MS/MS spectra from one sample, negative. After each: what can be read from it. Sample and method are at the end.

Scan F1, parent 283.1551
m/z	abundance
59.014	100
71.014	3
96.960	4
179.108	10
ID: Composition C15H23O5-; not identified further. Confidence 0.98. CE 27.5.
Peaks: 59.014 = C2H3O2-; 179.108 = C11H15O2- (loss of C4H8O3)

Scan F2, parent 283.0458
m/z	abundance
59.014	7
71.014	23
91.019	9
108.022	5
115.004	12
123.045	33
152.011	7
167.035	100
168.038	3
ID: Ion C12H11O8-, likely [M-H]- of C12H12O8; structure open. Class: Benzene and substituted derivatives. Confidence 0.99. CE 27.5.
Peaks: 59.014 = C2H3O2-; 71.014 = C3H3O2-; 115.004 = C4H3O4- (loss of C8H8O4); 123.045 = C7H7O2- (loss of C5H4O6); 167.035 = C8H7O4- (loss of C4H4O4)
Candidates for C12H12O8 [M-H]-, with the chance of each: COc1cc(C(=O)OC(CC(=O)O)C(=O)O)ccc1O (in silico) (21%); other (79%)

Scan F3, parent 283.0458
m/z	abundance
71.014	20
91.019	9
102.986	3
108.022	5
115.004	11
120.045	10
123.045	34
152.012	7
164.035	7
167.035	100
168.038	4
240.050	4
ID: Ion C12H11O8-, likely [M-H]- of C12H12O8; structure open. Class: Benzene and substituted derivatives. Confidence 0.99. CE 27.5.
Peaks: 71.014 = C3H3O2-; 115.004 = C4H3O4- (loss of C8H8O4); 123.045 = C7H7O2- (loss of C5H4O6); 167.035 = C8H7O4- (loss of C4H4O4)
Candidates for C12H12O8 [M-H]-, with the chance of each: COc1cc(C(=O)OC(CC(=O)O)C(=O)O)ccc1O (in silico) (21%); other (79%)

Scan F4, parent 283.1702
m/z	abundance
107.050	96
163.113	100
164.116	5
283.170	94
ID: Ion C19H23O2-, likely [M-H]- of C19H24O2; structure open. Class: Benzene and substituted derivatives. Confidence 0.99. CE 27.5.
Peaks: 107.050 = C7H7O- (loss of C12H16O); 163.113 = C11H15O- (loss of C8H8O); 283.170 = C19H23O2- (precursor)
Candidates for C19H24O2 [M-H]-, with the chance of each: Cc1ccc(O)c(Cc2cc(C)cc(C(C)(C)C)c2O)c1 (47%); other (53%)

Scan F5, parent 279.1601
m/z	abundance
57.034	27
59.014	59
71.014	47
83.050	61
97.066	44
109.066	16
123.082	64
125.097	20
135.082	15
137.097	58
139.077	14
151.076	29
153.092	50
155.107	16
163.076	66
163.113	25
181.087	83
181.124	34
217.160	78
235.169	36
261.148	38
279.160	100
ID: Ion C16H23O4-, likely [M-H]- of C16H24O4; structure open. Confidence 0.99. CE 27.5.
Peaks: 57.034 = C3H5O-; 59.014 = C2H3O2-; 71.014 = C3H3O2-; 83.050 = C5H7O- (loss of C11H16O3); 97.066 = C6H9O- (loss of C10H14O3); 109.066 = C7H9O- (loss of C9H14O3); 123.082 = C8H11O- (loss of C8H12O3); 125.097 = C8H13O- (loss of C8H10O3); 135.082 = C9H11O- (loss of C7H12O3); 137.097 = C9H13O- (loss of C7H10O3); 139.077 = C8H11O2- (loss of C8H12O2); 151.076 = C9H11O2- (loss of C7H12O2); 153.092 = C9H13O2- (loss of C7H10O2); 155.107 = C9H15O2- (loss of C7H8O2); 163.076 = C10H11O2- (loss of C6H12O2); 163.113 = C11H15O- (loss of C5H8O3); 181.087 = C10H13O3- (loss of C6H10O); 181.124 = C11H17O2- (loss of C5H6O2); 217.160 = C15H21O- (loss of CH2O3); 279.160 = C16H23O4- (precursor)

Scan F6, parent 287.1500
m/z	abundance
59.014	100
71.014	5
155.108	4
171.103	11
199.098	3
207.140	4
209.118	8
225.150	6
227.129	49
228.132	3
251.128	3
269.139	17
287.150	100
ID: Composition C14H23O6-; not identified further. Confidence 1.00. CE 27.5.
Peaks: 59.014 = C2H3O2-; 71.014 = C3H3O2-; 171.103 = C9H15O3- (loss of C5H8O3); 209.118 = C12H17O3- (loss of C2H6O3); 225.150 = C13H21O3- (loss of CH2O3); 227.129 = C12H19O4- (loss of C2H4O2); 287.150 = C14H23O6- (precursor)

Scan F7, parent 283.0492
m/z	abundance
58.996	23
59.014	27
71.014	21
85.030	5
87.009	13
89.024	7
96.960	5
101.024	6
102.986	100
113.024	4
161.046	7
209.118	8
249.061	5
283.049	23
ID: Ion C9H15O8S-, likely [M-H]- of C9H16O8S; structure open. Confidence 0.98. CE 27.5.
Peaks: 58.996 = C2H3S-; 59.014 = C2H3O2-; 71.014 = C3H3O2-; 85.030 = C4H5O2- (loss of C5H10O6S); 87.009 = C3H3O3- (loss of C6H12O5S); 89.024 = C3H5O3- (loss of C6H10O5S); 96.960 = HO4S- (loss of C9H14O4); 101.024 = C4H5O3- (loss of C5H10O5S); 102.986 = C3H3O2S- (loss of C6H12O6); 113.024 = C5H5O3- (loss of C4H10O5S); 161.046 = C6H9O5- (loss of C3H6O3S); 249.061 = C9H13O8- (loss of H2S); 283.049 = C9H15O8S- (precursor)
Candidates for C9H16O8S [M-H]-, with the chance of each: O=C(O)C(CS)OC1OC(CO)C(O)C(O)C1O (in silico) (19%); O=C(O)C1(S)CC(O)C(O)C(C(O)C(O)CO)O1 (4%); other (77%)

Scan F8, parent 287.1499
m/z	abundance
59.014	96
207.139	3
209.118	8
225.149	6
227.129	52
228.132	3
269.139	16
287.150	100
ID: Composition C14H23O6-; not identified further. Confidence 1.00. CE 27.5.
Peaks: 59.014 = C2H3O2-; 209.118 = C12H17O3- (loss of C2H6O3); 225.149 = C13H21O3- (loss of CH2O3); 227.129 = C12H19O4- (loss of C2H4O2); 287.150 = C14H23O6- (precursor)

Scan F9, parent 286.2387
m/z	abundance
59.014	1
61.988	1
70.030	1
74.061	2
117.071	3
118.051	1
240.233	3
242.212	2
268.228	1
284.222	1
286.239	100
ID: Composition C16H32NO3-; not identified further. Confidence 1.00. CE 27.5.
Peaks: 59.014 = C2H3O2-; 70.030 = C3H4NO-; 74.061 = C3H8NO-; 117.071 = C9H9- (loss of C7H23NO3); 118.051 = C4H8NO3- (loss of C12H24); 240.233 = C15H30NO- (loss of CH2O2); 242.212 = C14H28NO2- (loss of C2H4O); 286.239 = C16H32NO3- (precursor)

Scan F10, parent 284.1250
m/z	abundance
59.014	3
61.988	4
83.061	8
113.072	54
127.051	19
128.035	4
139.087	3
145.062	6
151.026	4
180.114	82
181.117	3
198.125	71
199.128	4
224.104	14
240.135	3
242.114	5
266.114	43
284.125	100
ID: Composition C12H18N3O5-; not identified further. Class: Carboxylic acids and derivatives. Confidence 1.00. CE 27.5.
Peaks: 83.061 = C4H7N2-; 113.072 = C5H9N2O- (loss of C7H9NO4); 127.051 = C5H7N2O2- (loss of C7H11NO3); 128.035 = C5H6NO3- (loss of C7H12N2O2); 139.087 = C7H11N2O- (loss of C5H7NO4); 145.062 = C5H9N2O3- (loss of C7H9NO2); 180.114 = C9H14N3O- (loss of C3H4O4); 198.125 = C9H16N3O2- (loss of C3H2O3); 284.125 = C12H18N3O5- (precursor)

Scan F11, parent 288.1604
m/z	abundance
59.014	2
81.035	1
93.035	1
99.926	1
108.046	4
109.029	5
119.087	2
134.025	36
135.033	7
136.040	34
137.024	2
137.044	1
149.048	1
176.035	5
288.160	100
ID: Ion C17H22NO3-, likely [M-H]- of C17H23NO3; structure open. Confidence 0.97. CE 27.5.
Peaks: 59.014 = C2H3O2-; 108.046 = C6H6NO- (loss of C11H16O2); 109.029 = C6H5O2- (loss of C11H17NO); 119.087 = C9H11- (loss of C8H11NO3); 134.025 = C7H4NO2- (loss of C10H18O); 135.033 = C7H5NO2-•; 136.040 = C7H6NO2- (loss of C10H16O); 137.024 = C7H5O3- (loss of C10H17N); 176.035 = C9H6NO3- (loss of C8H16); 288.160 = C17H22NO3- (precursor)

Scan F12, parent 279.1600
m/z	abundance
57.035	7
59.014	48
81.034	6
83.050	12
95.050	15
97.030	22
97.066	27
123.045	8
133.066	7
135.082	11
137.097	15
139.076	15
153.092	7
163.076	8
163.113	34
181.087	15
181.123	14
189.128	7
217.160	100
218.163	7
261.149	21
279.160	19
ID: Ion C16H23O4-, likely [M-H]- of C16H24O4; structure open. Confidence 0.99. CE 27.5.
Peaks: 57.035 = C3H5O-; 59.014 = C2H3O2-; 81.034 = C5H5O- (loss of C11H18O3); 83.050 = C5H7O- (loss of C11H16O3); 95.050 = C6H7O- (loss of C10H16O3); 97.030 = C5H5O2- (loss of C11H18O2); 97.066 = C6H9O- (loss of C10H14O3); 123.045 = C7H7O2- (loss of C9H16O2); 133.066 = C9H9O- (loss of C7H14O3); 135.082 = C9H11O- (loss of C7H12O3); 137.097 = C9H13O- (loss of C7H10O3); 139.076 = C8H11O2- (loss of C8H12O2); 153.092 = C9H13O2- (loss of C7H10O2); 163.076 = C10H11O2- (loss of C6H12O2); 163.113 = C11H15O- (loss of C5H8O3); 181.087 = C10H13O3- (loss of C6H10O); 181.123 = C11H17O2- (loss of C5H6O2); 217.160 = C15H21O- (loss of CH2O3); 279.160 = C16H23O4- (precursor)

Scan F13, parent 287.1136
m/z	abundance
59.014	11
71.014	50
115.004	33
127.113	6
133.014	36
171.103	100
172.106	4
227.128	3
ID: Composition C13H19O7-; not identified further. Confidence 1.00. CE 27.5.
Peaks: 59.014 = C2H3O2-; 71.014 = C3H3O2-; 115.004 = C4H3O4- (loss of C9H16O3); 127.113 = C8H15O- (loss of C5H4O6); 133.014 = C4H5O5- (loss of C9H14O2); 171.103 = C9H15O3- (loss of C4H4O4)

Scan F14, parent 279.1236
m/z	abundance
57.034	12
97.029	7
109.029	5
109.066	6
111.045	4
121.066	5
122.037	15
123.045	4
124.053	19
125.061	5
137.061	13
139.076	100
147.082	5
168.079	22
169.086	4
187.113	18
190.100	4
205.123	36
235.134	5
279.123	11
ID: Ion C15H19O5-, likely [M-H]- of C15H20O5; structure open. Confidence 1.00. CE 27.5.
Peaks: 57.034 = C3H5O-; 97.029 = C5H5O2- (loss of C10H14O3); 109.029 = C6H5O2- (loss of C9H14O3); 109.066 = C7H9O- (loss of C8H10O4); 111.045 = C6H7O2- (loss of C9H12O3); 121.066 = C8H9O- (loss of C7H10O4); 122.037 = C7H6O2-•; 124.053 = C7H8O2-•; 125.061 = C7H9O2- (loss of C8H10O3); 137.061 = C8H9O2- (loss of C7H10O3); 139.076 = C8H11O2- (loss of C7H8O3); 147.082 = C10H11O- (loss of C5H8O4); 168.079 = C9H12O3-•; 187.113 = C13H15O- (loss of C2H4O4); 205.123 = C13H17O2- (loss of C2H2O3); 279.123 = C15H19O5- (precursor)
Candidates for C15H20O5 [M-H]-, with the chance of each: Phaseic acid, CC(C=CC1(O)C2(C)COC1(C)CC(=O)C2)=CC(=O)O (27%); CC(C=CC12OCC1(O)CC(=O)CC2(C)C)=CC(=O)O (4%); other (69%)

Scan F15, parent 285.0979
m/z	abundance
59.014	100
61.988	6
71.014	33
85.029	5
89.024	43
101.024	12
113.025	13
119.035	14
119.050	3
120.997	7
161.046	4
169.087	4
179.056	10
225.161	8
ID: Ion C13H17O7-, likely [M-H]- of C13H18O7; structure open. Class: Organooxygen compounds. Confidence 0.99. CE 27.5.
Peaks: 59.014 = C2H3O2-; 71.014 = C3H3O2-; 85.029 = C4H5O2-; 89.024 = C3H5O3- (loss of C10H12O4); 101.024 = C4H5O3- (loss of C9H12O4); 113.025 = C5H5O3- (loss of C8H12O4); 119.035 = C4H7O4- (loss of C9H10O3); 179.056 = C6H11O6- (loss of C7H6O)
Candidates for C13H18O7 [M-H]-, with the chance of each: 2-hydroxybenzyl beta-d-glucopyranoside, OCC1OC(OCc2ccccc2O)C(O)C(O)C1O (19%); OCC1OC(OCc2ccc(O)cc2)C(O)C(O)C1O (3%); other (78%)

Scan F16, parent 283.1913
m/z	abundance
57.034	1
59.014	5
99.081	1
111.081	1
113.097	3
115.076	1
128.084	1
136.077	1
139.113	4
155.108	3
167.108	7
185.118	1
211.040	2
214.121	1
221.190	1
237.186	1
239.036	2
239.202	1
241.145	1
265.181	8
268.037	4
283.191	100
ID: Composition C16H27O4-; not identified further. Confidence 1.00. CE 27.5.
Peaks: 57.034 = C3H5O-; 59.014 = C2H3O2-; 99.081 = C6H11O- (loss of C10H16O3); 111.081 = C7H11O- (loss of C9H16O3); 113.097 = C7H13O- (loss of C9H14O3); 115.076 = C6H11O2- (loss of C10H16O2); 139.113 = C9H15O- (loss of C7H12O3); 155.108 = C9H15O2- (loss of C7H12O2); 167.108 = C10H15O2- (loss of C6H12O2); 185.118 = C10H17O3- (loss of C6H10O); 237.186 = C15H25O2- (loss of CH2O2); 239.202 = C15H27O2- (loss of CO2); 241.145 = C13H21O4- (loss of C3H6); 265.181 = C16H25O3- (loss of H2O); 283.191 = C16H27O4- (precursor)

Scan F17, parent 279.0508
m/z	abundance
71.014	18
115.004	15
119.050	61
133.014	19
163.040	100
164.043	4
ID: Ion C13H11O7-, likely [M-H]- of C13H12O7; structure open. Class: Cinnamic acids and derivatives. Confidence 1.00. CE 27.5.
Peaks: 71.014 = C3H3O2-; 115.004 = C4H3O4- (loss of C9H8O3); 119.050 = C8H7O- (loss of C5H4O6); 133.014 = C4H5O5- (loss of C9H6O2); 163.040 = C9H7O3- (loss of C4H4O4)
Candidates for C13H12O7 [M-H]-, with the chance of each: 2-(p-coumaroyl)malic acid, O=C(O)CC(OC(=O)C=Cc1ccc(O)cc1)C(=O)O (45%); other (55%)

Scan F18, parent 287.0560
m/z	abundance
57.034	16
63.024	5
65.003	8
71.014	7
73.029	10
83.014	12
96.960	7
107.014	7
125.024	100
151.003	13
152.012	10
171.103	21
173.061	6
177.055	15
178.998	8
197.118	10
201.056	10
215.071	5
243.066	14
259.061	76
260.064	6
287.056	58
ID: Putatively Dihydrokaempferol (C15H12O6, [M-H]-): C1(O)C(=O)c2c(O)cc(O)cc2OC1c1ccc(O)cc1 The spectrum does not separate it from Maesopsin (O=C1c2c(O)cc(O)cc2OC1(O)Cc1ccc(O)cc1). Class: Flavonoids. CE 27.5.
Peaks: 57.034 = C3H5O-; 63.024 = C5H3-; 65.003 = C4HO-; 83.014 = C4H3O2-; 125.024 = C6H5O3- (loss of C9H6O3); 173.061 = C11H9O2- (loss of C4H2O4); 201.056 = C12H9O3- (loss of C3H2O3); 215.071 = C13H11O3- (loss of C2O3); 243.066 = C14H11O4- (loss of CO2); 287.056 = C15H11O6- (precursor)

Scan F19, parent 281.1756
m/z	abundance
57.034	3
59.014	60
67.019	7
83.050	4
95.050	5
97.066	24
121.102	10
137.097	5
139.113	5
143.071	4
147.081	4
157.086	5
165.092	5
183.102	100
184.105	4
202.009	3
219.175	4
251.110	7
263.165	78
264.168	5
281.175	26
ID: Composition C16H25O4-; not identified further. Confidence 1.00. CE 27.5.
Peaks: 59.014 = C2H3O2-; 67.019 = C4H3O-; 83.050 = C5H7O- (loss of C11H18O3); 95.050 = C6H7O- (loss of C10H18O3); 97.066 = C6H9O- (loss of C10H16O3); 121.102 = C9H13- (loss of C7H12O4); 137.097 = C9H13O- (loss of C7H12O3); 139.113 = C9H15O- (loss of C7H10O3); 183.102 = C10H15O3- (loss of C6H10O); 281.175 = C16H25O4- (precursor)

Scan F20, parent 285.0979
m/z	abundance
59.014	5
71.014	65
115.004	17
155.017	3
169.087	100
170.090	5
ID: Ion C13H17O7-, likely [M-H]- of C13H18O7; structure open. Confidence 1.00. CE 27.5.
Peaks: 59.014 = C2H3O2-; 71.014 = C3H3O2-; 115.004 = C4H3O4- (loss of C9H14O3); 169.087 = C9H13O3- (loss of C4H4O4)

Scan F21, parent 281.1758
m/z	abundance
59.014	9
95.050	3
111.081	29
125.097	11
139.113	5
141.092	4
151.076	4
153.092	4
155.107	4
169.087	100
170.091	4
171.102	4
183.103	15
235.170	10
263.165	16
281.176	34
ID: Composition C16H25O4-; not identified further. Confidence 1.00. CE 27.5.
Peaks: 59.014 = C2H3O2-; 111.081 = C7H11O- (loss of C9H14O3); 125.097 = C8H13O- (loss of C8H12O3); 139.113 = C9H15O- (loss of C7H10O3); 141.092 = C8H13O2- (loss of C8H12O2); 153.092 = C9H13O2- (loss of C7H12O2); 169.087 = C9H13O3- (loss of C7H12O); 183.103 = C10H15O3- (loss of C6H10O); 235.170 = C15H23O2- (loss of CH2O2); 281.176 = C16H25O4- (precursor)

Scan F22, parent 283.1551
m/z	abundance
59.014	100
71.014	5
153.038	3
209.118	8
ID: Composition C15H23O5-; not identified further. Confidence 0.98. CE 27.5.
Peaks: 59.014 = C2H3O2-; 71.014 = C3H3O2-; 209.118 = C12H17O3- (loss of C3H6O2)

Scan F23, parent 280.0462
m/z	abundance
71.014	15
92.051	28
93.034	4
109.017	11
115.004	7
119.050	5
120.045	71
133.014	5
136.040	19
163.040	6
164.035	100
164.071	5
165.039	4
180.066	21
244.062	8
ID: Ion C12H10NO7-, likely [M-H]- of C12H11NO7; structure open. Confidence 0.98. CE 27.5.
Peaks: 71.014 = C3H3O2-; 92.051 = C6H6N- (loss of C6H4O7); 93.034 = C6H5O- (loss of C6H5NO6); 109.017 = C5H3NO2-•; 115.004 = C4H3O4- (loss of C8H7NO3); 119.050 = C8H7O- (loss of C4H3NO6); 120.045 = C7H6NO- (loss of C5H4O6); 133.014 = C4H5O5- (loss of C8H5NO2); 136.040 = C7H6NO2- (loss of C5H4O5); 163.040 = C9H7O3- (loss of C3H3NO4); 164.035 = C8H6NO3- (loss of C4H4O4); 164.071 = C9H10NO2- (loss of C3O5); 180.066 = C9H10NO3- (loss of C3O4)
Candidates for C12H11NO7 [M-H]-, with the chance of each: O=CNc1ccccc1C(=O)OC(CC(=O)O)C(=O)O (in silico) (13%); O=CN(c1ccccc1C(=O)O)C(CC(=O)O)C(=O)O (in silico) (4%); other (83%)

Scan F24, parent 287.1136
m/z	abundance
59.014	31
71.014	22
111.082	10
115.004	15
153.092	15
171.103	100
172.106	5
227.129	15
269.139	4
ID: Ion C13H19O7-, likely [M-H]- of C13H20O7; structure open. Confidence 0.96. CE 27.5.
Peaks: 59.014 = C2H3O2-; 71.014 = C3H3O2-; 111.082 = C7H11O- (loss of C6H8O6); 115.004 = C4H3O4- (loss of C9H16O3); 153.092 = C9H13O2- (loss of C4H6O5); 171.103 = C9H15O3- (loss of C4H4O4)

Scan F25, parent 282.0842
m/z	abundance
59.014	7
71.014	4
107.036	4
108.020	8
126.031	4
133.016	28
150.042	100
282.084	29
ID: Guanosine, C10H13N5O5, [M-H]-, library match (level 2). SMILES n1cn(C2OC(CO)C(O)C2O)c2[nH]c(N)nc(=O)c12. Compound class: Purine nucleosides. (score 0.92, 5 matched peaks). CE 27.5.
Peaks: 107.036 = C4H3N4- (loss of C6H9NO5); 108.020 = C4H2N3O- (loss of C6H10N2O4); 126.031 = C4H4N3O2- (loss of C6H8N2O3); 150.042 = C5H4N5O- (loss of C5H8O4); 282.084 = C10H12N5O5- (precursor)

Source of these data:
Species named by the depositors: Solanum nigrum
Instrument: Q Exactive
Project: Reference metabolome of Solanum nigrum, several tissues, redundant spectra removed
